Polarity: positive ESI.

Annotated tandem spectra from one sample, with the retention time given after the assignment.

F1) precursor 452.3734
81.070|19 (C6H9+)
95.086|16 (C7H11+)
107.086|10 (C8H11+)
109.101|12 (C8H13+)
121.101|10 (C9H13+)
135.117|19 (C10H15+)
145.102|7 (C11H13+)
147.117|10 (C11H15+)
149.133|11 (C11H17+)
161.132|11 (C12H17+)
163.148|9 (C12H19+)
175.148|12 (C13H19+)
203.180|11 (C15H23+)
215.180|13 (C16H23+)
229.195|11 (C17H25+)
237.185|9 (C15H25O2+)
243.211|10 (C18H27+)
257.226|8
263.201|8 (C17H27O2+)
317.247|10
399.326|100 (C27H43O2+ loss of 2 H2O + NH3)
400.329|30
Call: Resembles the [M+NH4]+ spectrum of ChenoDeoxyCholic acid (CC(CCC(=O)O)C1CCC2C3C(O)CC4CC(O)CCC4(C)C3CCC12C, m/z 410.3265); the precursor differs by +C3H6. That gives C27H46O4 ([M+NH4]+). Treat the relationship as a lead only. Elutes at 5.8 min.

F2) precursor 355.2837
55.055|19 (C4H7+)
57.070|50 (C4H9+)
67.055|52 (C5H7+)
69.070|60 (C5H9+)
71.086|44 (C5H11+)
81.070|94 (C6H9+)
83.086|50 (C6H11+)
85.101|20 (C6H13+)
93.070|23 (C7H9+)
95.086|100 (C7H11+)
97.101|28 (C7H13+)
109.101|70 (C8H13+)
119.086|23 (C9H11+)
121.101|32 (C9H13+)
123.117|29 (C9H15+)
133.102|31 (C10H13+)
135.044|41 (C8H7O2+)
135.117|30 (C10H15+)
147.117|18 (C11H15+)
245.227|30 (C18H29+)
263.238|21 (C18H31O+ loss of C3H8O3)
355.283|58 (C21H39O4+ precursor)
Call: Ion C21H39O4+, likely [M+H]+ of C21H38O4; structure open. Confidence 0.94. Elutes at 5.7 min.

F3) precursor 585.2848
83.049|10 (C5H7O+)
91.054|2
91.889|6
105.070|4
119.086|100 (C9H11+)
120.089|8
135.081|3
135.117|5 (C10H15+)
145.029|12 (C9H5O2+)
151.076|5 (C9H11O2+)
161.060|11 (C10H9O2+)
161.096|5 (C11H13O+)
175.076|8 (C11H11O2+)
175.112|3
177.055|44 (C10H9O3+)
178.058|6
217.159|4
219.065|3
245.081|3
253.085|5
285.112|13 (C17H17O4+)
369.133|4
Call: Ion C36H41O7+, likely [M+H]+ of C36H40O7; structure open. Likely class: Diarylheptanoids. Confidence 0.93. Elutes at 5.7 min.
Ranked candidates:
COc1cc(C=CC(=O)CC(=O)C=Cc2ccc(OC3C=C(C)C(O)CC3C(C)CC(=O)C=C(C)C)c(OC)c2)ccc1O as [M+H-H2O]+, p=0.08
COc1cc(C=CC(=O)C=C(O)C=Cc2ccc(OC3C=C(C)C=CC3C(C)CC(=O)C=C(C)C)c(OC)c2)ccc1O as [M+H]+ (in silico), p=0.06
COc1cc(C=CC(=O)CC(=O)C=Cc2ccc(OC3CC(C(C)CC(=O)C=C(C)C)C=CC3(C)O)c(OC)c2)ccc1O as [M+H-H2O]+, p=0.04
not listed, p=0.82

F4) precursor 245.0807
124.087|4
160.052|3
161.060|100 (C10H9O2+ loss of C4H4O2)
162.063|12
175.076|43 (C11H11O2+ loss of C3H2O2)
176.079|5
177.055|3
177.091|2
203.071|5 (C12H11O3+ loss of C2H2O)
213.055|8 (C13H9O3+ loss of CH4O)
217.086|3
221.081|3
226.180|4
245.081|12 (C14H13O4+ precursor)
Call: Composition C14H13O4+; not identified further. Confidence 1.00. Elutes at 4.7 min.
Ranked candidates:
COc1cc(C=CC2CC(O)=CC(=O)O2)ccc1O as [M+H-H2O]+, p=0.09
COc1ccc(C=Cc2cc(=O)cc(O)o2)cc1 as [M+H]+ (in silico), p=0.04
not listed, p=0.87

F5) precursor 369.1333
81.070|2
95.086|3
117.034|2
136.052|3
137.060|4 (C8H9O2+)
145.029|32 (C9H5O2+)
146.032|3
151.039|5 (C8H7O3+)
151.076|12 (C9H11O2+)
161.060|22 (C10H9O2+)
162.063|2
175.076|12 (C11H11O2+)
177.055|100 (C10H9O3+)
178.058|11
219.065|4 (C12H11O4+)
225.091|3
245.081|5 (C14H13O4+)
253.086|13 (C16H13O3+)
254.089|3
285.112|28 (C17H17O4+ loss of C4H4O2)
286.116|7
369.134|3 (C21H21O6+ precursor)
Call: Composition C21H21O6+; not identified further. Confidence 1.00. Elutes at 5.7 min.

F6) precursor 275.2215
55.055|9 (C4H7+)
57.034|12 (C3H5O+)
57.070|100 (C4H9+)
67.055|15 (C5H7+)
69.070|9 (C5H9+)
71.086|56 (C5H11+)
81.070|20 (C6H9+)
83.086|19 (C6H11+)
85.101|35 (C6H13+)
95.086|75 (C7H11+)
96.089|5
97.101|8 (C7H13+)
107.085|5 (C8H11+)
109.101|50 (C8H13+)
110.105|6
123.117|14 (C9H15+)
137.060|12
165.164|6 (C12H21+)
183.175|31 (C12H23O+ loss of C3H8O3)
201.185|9 (C12H25O2+ loss of C3H6O2)
257.211|57 (C15H29O3+ loss of H2O)
258.214|7
Call: Lipid MG 12:0 (C15H30O4, [M+H]+); chains and positions are not fixed. Confidence 0.93. Elutes at 5.3 min.

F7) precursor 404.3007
67.055|85 (C5H7+)
71.086|61 (C5H11+)
79.054|30 (C6H7+)
81.070|71 (C6H9+)
83.086|36 (C6H11+)
93.070|50 (C7H9+)
95.086|50 (C7H11+)
97.101|28 (C7H13+)
99.081|51 (C6H11O+)
107.086|43 (C8H11+)
109.101|76 (C8H13+)
121.101|33 (C9H13+)
125.096|31 (C8H13O+)
133.102|32 (C10H13+)
149.133|42 (C11H17+)
161.133|34 (C12H17+)
173.117|47 (C9H17O3+)
227.128|39
229.143|100 (C12H21O4+)
269.175|56
277.216|52 (C18H29O2+)
351.253|45 (C21H35O4+ loss of 2 H2O + NH3)
Call: Ion C21H42NO6+, likely [M+NH4]+ of C21H38O6; structure open. Confidence 0.97. Elutes at 4.6 min.

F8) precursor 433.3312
81.070|4 (C6H9+)
85.065|7 (C5H9O+)
95.086|4 (C7H11+)
107.086|5 (C8H11+)
109.101|4 (C8H13+)
113.060|5
119.086|5 (C9H11+)
121.102|5 (C9H13+)
135.117|4 (C10H15+)
145.101|4 (C11H13+)
147.117|9 (C11H15+)
159.117|6 (C12H15+)
161.133|9 (C12H17+)
173.133|4 (C13H17+)
255.211|52 (C19H27+)
256.214|11
273.221|100 (C19H29O+)
274.225|22
357.279|5
415.321|21
416.324|6
433.331|15 (C27H45O4+ precursor)
Call: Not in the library, but it fragments like Tigogenin (CC1CCC2(OC1)OC1CC3C4CCC5CC(O)CCC5(C)C4CCC3(C)C1C2C) offset by +15.9949 = +O. Formula C27H44O4, [M+H]+. The scaffold is a hypothesis. Elutes at 5.8 min.

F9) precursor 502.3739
57.070|11 (C4H9+)
71.086|26 (C5H11+)
85.101|13 (C6H13+)
89.060|100
91.888|14
95.085|6 (C7H11+)
121.065|37 (C8H9O+)
131.071|5 (C6H11O3+)
133.086|71
133.101|12 (C10H13+)
147.081|8 (C10H11O+)
149.096|6 (C10H13O+)
165.091|38 (C10H13O2+)
177.112|22
182.949|5
209.118|15 (C12H17O3+)
247.205|12 (C17H27O+)
291.232|25
335.257|6
359.206|46 (C18H31O7+)
360.211|5
485.347|14 (C27H49O7+ loss of NH3)
Call: Composition C27H52NO7+; not identified further. Likely class: Benzene and substituted derivatives. Confidence 1.00. Elutes at 5.9 min.

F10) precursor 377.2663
57.070|8 (C4H9+)
73.065|4 (C4H9O+)
81.070|5 (C6H9+)
85.065|6 (C5H9O+)
89.060|81
90.977|16
97.065|7 (C6H9O+)
99.044|7 (C5H7O2+)
107.070|4 (C4H11O3+)
111.081|6 (C7H11O+)
123.081|6 (C8H11O+)
133.086|31
143.107|6 (C8H15O2+)
151.097|10 (C6H15O4+)
177.113|4
184.889|6
195.123|26
201.072|4
240.021|4
243.216|4
264.881|5
377.266|100 (C21H38NaO4+ precursor)
Call: Lipid MG 18:2 (C21H38O4, [M+Na]+); chains and positions are not fixed. This ion alone may not settle the call. Confidence 0.93. Elutes at 6.3 min.

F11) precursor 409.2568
81.070|7 (C6H9+)
90.977|17
91.890|7
95.085|7 (C7H11+)
96.018|12
97.026|12 (C3H6NaO2+)
101.060|14 (C5H9O2+)
147.117|6 (C11H15+)
156.039|19
169.047|36 (C6H10NaO4+)
183.063|6 (C7H12NaO4+)
216.076|8
272.945|6
280.165|54
281.136|16 (C13H22NaO5+)
321.167|100 (C16H26NaO5+ loss of C5H12O)
322.171|18
355.262|7
357.279|18
373.273|6
391.244|6
409.256|11 (C21H38NaO6+ precursor)
Call: Ion C21H38NaO6+, likely [M+Na]+ of C21H38O6; structure open. This ion alone may not settle the call. Confidence 0.92. Elutes at 5.1 min.

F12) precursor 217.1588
80.948|5
107.086|4
109.101|2
119.086|100 (C9H11+ loss of C6H10O)
120.089|11
121.101|16 (C9H13+ loss of C6H8O)
133.102|2
135.081|3
135.117|10 (C10H15+ loss of C5H6O)
157.101|5 (C12H13+ loss of C3H8O)
159.117|2
161.096|7 (C11H13O+ loss of C4H8)
175.112|2
199.149|7 (C15H19+ loss of H2O)
217.159|26 (C15H21O+ precursor)
Call: Composition C15H21O+; not identified further. Confidence 1.00. Elutes at 5.7 min.
